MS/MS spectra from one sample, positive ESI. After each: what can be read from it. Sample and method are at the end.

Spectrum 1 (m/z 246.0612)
173.0856:9 182.0627:14[C12H8NO+] 184.0796:11 194.0626:13[C13H8NO+] 204.0510:20[C11H10NOS+] 212.0749:34 213.0800:11 228.0503:100[C13H10NOS+] 229.0524:11 246.0613:16[C13H12NO2S+ (precursor)]
Likely formula C13H11NO2S ([M+H]+, ion C13H12NO2S+). RT 4.4 min.

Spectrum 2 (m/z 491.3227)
86.1012:93 116.0751:25 120.0851:81 184.0777:72[C12H10NO+] 185.1679:100[C10H21N2O+] 199.1851:21 213.1623:57[C11H21N2O2+] 233.1682:63[C14H21N2O+] 261.1612:28[C15H21N2O2+] 279.1727:35[C15H23N2O3+]
Likely formula C26H42N4O5 ([M+H]+, ion C26H43N4O5+). Class: Polypeptides. RT 4.3 min.

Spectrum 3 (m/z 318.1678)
84.0498:37 86.1011:43 102.0594:37 132.1046:49 141.0700:93[C11H9+] 143.1198:18[C7H15N2O+] 146.0623:18[C9H8NO+] 159.0804:100 201.1261:19[C9H17N2O3+] 203.1056:17[C8H15N2O4+]
Likely formula C13H23N3O6 ([M+H]+, ion C13H24N3O6+). Class: Carboxylic acids and derivatives. RT 1.8 min.
Chance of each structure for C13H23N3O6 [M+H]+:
- Gly-Glu-Leu, CC(C)CC(NC(=O)C(CCC(=O)O)NC(=O)CN)C(=O)O, p=12%
- Gly-Glu-Ile, CCC(C)C(NC(=O)C(CCC(=O)O)NC(=O)CN)C(=O)O, p=8%
- not listed, p=80%

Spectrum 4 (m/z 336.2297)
100.0799:2 107.0532:22 114.0950:4 149.0632:8 171.1522:3 206.1203:100[C12H16NO2+] 207.1239:11 336.2294:18[C18H30N3O3+ (precursor)]
Likely formula C18H29N3O3 ([M+H]+, ion C18H30N3O3+). Class: Phenols. RT 2.7 min.
Chance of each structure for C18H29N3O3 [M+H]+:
- CC(=O)NCCCCNCCCNC(=O)CCc1ccc(O)cc1 (in silico), p=22%
- not listed, p=78%

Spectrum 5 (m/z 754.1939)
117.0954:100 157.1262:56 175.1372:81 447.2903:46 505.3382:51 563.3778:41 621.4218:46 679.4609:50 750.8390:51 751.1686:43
C33H40BrF2KN7O4+ fits the precursor and fragments; [M+K]+ of C33H40BrF2N7O4. Structure not assigned. RT 10.5 min.

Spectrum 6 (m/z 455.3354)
107.0904:1 109.1065:2 115.0408:19[C5H7O3+] 135.1215:1 147.1185:1[C11H15+] 151.0769:1[C9H11O2+] 339.2214:1 363.2899:2 455.3358:100[C24H48NaO6+ (precursor)]
Likely formula C24H48O6 ([M+Na]+, ion C24H48NaO6+). RT 7.3 min.

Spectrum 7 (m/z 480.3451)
86.1012:22 104.1111:68 125.0041:42 165.0940:12[C10H13O2+] 166.0665:7 181.0290:30 184.0761:99 240.1015:26[C8H19NO5P+] 308.2947:10[C20H38NO+] 480.3456:100[C24H51NO6P+ (precursor)]
Likely formula C24H50NO6P ([M+H]+, ion C24H51NO6P+). Class: Glycerophospholipids. RT 6.8 min.

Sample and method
Species: Mus musculus
Acquired on: impact
Treatment: uninfected control
Extract: 50% methanol
Health: healthy
Time: day 64 post-infection
Method: LC-MS C18 positive ESI, maXis Impact
Material: feces
Latitude and longitude as deposited: 32.84 N, 117.26 W
Infection phase: post
Tags: Chagas, fecal, Trypanosoma cruzi
